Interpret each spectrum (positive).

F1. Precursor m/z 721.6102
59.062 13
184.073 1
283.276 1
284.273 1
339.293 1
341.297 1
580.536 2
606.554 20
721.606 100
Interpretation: Ion formula C43H81N2O6+; adduct and structure open. This ion alone may not settle the call. RT 513 s.

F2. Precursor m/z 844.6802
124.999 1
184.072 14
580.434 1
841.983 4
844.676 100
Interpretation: Ion C48H95NO8P+, likely [M+H]+ of C48H94NO8P; structure open. Likely class: Glycerophospholipids. RT 514 s.
Peak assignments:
  844.676 = precursor
  580.434 = C30H63NO7P+
  184.072 = C5H15NO4P+
  124.999 = C2H6O4P+

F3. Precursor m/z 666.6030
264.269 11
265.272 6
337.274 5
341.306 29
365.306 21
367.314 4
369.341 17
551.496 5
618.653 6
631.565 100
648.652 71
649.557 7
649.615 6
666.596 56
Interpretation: Formula only (level 4): ion C41H80NO5+; adduct uncertain. RT 515 s.
Peak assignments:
  666.596 = precursor
  631.565 = C41H75O4+ (loss of H2O + NH3)
  365.306 = C26H39N+•
  264.269 = C18H34N+

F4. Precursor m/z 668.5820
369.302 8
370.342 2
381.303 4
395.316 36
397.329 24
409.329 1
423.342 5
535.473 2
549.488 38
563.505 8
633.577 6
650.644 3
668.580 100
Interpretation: Ion formula C40H78NO6+; adduct and structure open. Likely class: Glycerolipids. RT 516 s.
Peak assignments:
  668.580 = precursor
  563.505 = C39H65NO+•
  397.329 = C24H45O4+
  395.316 = C24H43O4+

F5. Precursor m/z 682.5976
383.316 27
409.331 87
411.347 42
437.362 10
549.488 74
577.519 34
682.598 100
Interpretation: Ion formula C41H80NO6+; adduct and structure open. Likely class: Glycerolipids. RT 529 s.
Peak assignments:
  682.598 = precursor
  437.362 = C27H49O4+
  411.347 = C25H47O4+
  409.331 = C25H45O4+
  383.316 = C23H43O4+

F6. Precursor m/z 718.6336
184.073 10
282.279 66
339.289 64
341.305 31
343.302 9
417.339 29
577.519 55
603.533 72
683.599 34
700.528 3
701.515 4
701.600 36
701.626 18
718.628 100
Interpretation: Ion formula C45H84NO5+; adduct and structure open. RT 529 s.
Peak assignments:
  718.628 = precursor
  701.626 = C45H83NO4+•
  683.599 = C45H79O4+ (loss of H2O + NH3)
  603.533 = C39H71O4+ (loss of C6H13NO)
  577.519 = C37H69O4+ (loss of C8H15NO)
  341.305 = C21H41O3+
  339.289 = C21H39O3+
  282.279 = C18H36NO+
  184.073 = C9H12O4+•

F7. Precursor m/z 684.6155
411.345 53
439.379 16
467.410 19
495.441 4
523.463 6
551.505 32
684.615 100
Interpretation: Ion formula C41H82NO6+; adduct and structure open. Likely class: Glycerolipids. RT 546 s.
Peak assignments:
  684.615 = precursor
  551.505 = C38H65NO+•
  495.441 = C31H59O4+ (loss of C10H23NO2)
  467.410 = C29H55O4+
  439.379 = C27H51O4+
  411.345 = C25H47O4+

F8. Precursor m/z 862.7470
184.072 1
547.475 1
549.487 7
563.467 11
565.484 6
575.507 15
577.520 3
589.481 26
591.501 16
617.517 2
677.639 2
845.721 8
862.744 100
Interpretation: Ion formula C53H100NO7+; adduct and structure open. Likely class: Glycerolipids. RT 558 s.
Peak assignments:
  862.744 = precursor
  845.721 = C53H97O7+ (loss of NH3)
  677.639 = C44H85O4+ (loss of C9H15NO3)
  589.481 = C37H65O5+
  577.520 = C37H69O4+
  565.484 = C35H65O5+
  563.467 = C35H63O5+
  549.487 = C35H65O4+

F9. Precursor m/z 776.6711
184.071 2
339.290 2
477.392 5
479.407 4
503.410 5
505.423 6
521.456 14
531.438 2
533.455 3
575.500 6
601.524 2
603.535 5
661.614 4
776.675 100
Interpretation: Ion formula C48H90NO6+; adduct and structure open. RT 570 s.
Peak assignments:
  776.675 = precursor
  603.535 = C39H71O4+ (loss of C9H19NO2)
  575.500 = C37H67O4+
  533.455 = C34H61O4+
  531.438 = C34H59O4+
  521.456 = C33H61O4+
  505.423 = C32H57O4+
  503.410 = C32H55O4+
  479.407 = C30H55O4+
  477.392 = C30H53O4+
  339.290 = C24H37N+•

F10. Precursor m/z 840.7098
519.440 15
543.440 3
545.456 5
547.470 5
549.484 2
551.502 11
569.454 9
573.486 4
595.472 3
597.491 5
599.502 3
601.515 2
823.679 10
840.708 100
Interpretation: Ion formula C53H94NO6+; adduct and structure open. Likely class: Glycerolipids. RT 575 s.
Peak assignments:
  840.708 = precursor
  823.679 = C53H91O6+ (loss of NH3)
  601.515 = C39H69O4+
  599.502 = C39H67O4+
  595.472 = C39H63O4+
  573.486 = C37H65O4+
  569.454 = C37H61O4+
  551.502 = C35H67O4+
  549.484 = C35H65O4+
  547.470 = C35H63O4+
  545.456 = C35H61O4+
  543.440 = C35H59O4+
  519.440 = C33H59O4+

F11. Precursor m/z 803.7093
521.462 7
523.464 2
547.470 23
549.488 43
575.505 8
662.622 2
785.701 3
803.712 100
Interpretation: Ion C51H95O6+, likely [M+H]+ of C51H94O6; structure open. Likely class: Glycerolipids. RT 607 s.
Peak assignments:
  803.712 = precursor
  785.701 = C51H93O5+ (loss of H2O)
  575.505 = C37H67O4+
  549.488 = C35H65O4+
  547.470 = C35H63O4+

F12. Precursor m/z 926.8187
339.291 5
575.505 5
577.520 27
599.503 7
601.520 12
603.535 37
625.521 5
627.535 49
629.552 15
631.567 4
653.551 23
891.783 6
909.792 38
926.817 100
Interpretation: Ion formula C59H108NO6+; adduct and structure open. RT 632 s.
Peak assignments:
  926.817 = precursor
  909.792 = C59H105O6+ (loss of NH3)
  653.551 = C43H73O4+
  631.567 = C41H75O4+
  629.552 = C41H73O4+
  627.535 = C41H71O4+
  625.521 = C41H69O4+
  603.535 = C39H71O4+
  601.520 = C39H69O4+
  599.503 = C39H67O4+

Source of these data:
Organism or sample type: Mus musculus
Study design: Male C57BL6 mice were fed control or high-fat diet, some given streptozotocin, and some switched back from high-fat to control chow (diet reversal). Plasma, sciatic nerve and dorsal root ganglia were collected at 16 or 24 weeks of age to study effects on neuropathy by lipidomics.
Run details: treatment: control diet; material: sciatic nerve; strain: C57BL/6; time: 24 weeks of age
Title: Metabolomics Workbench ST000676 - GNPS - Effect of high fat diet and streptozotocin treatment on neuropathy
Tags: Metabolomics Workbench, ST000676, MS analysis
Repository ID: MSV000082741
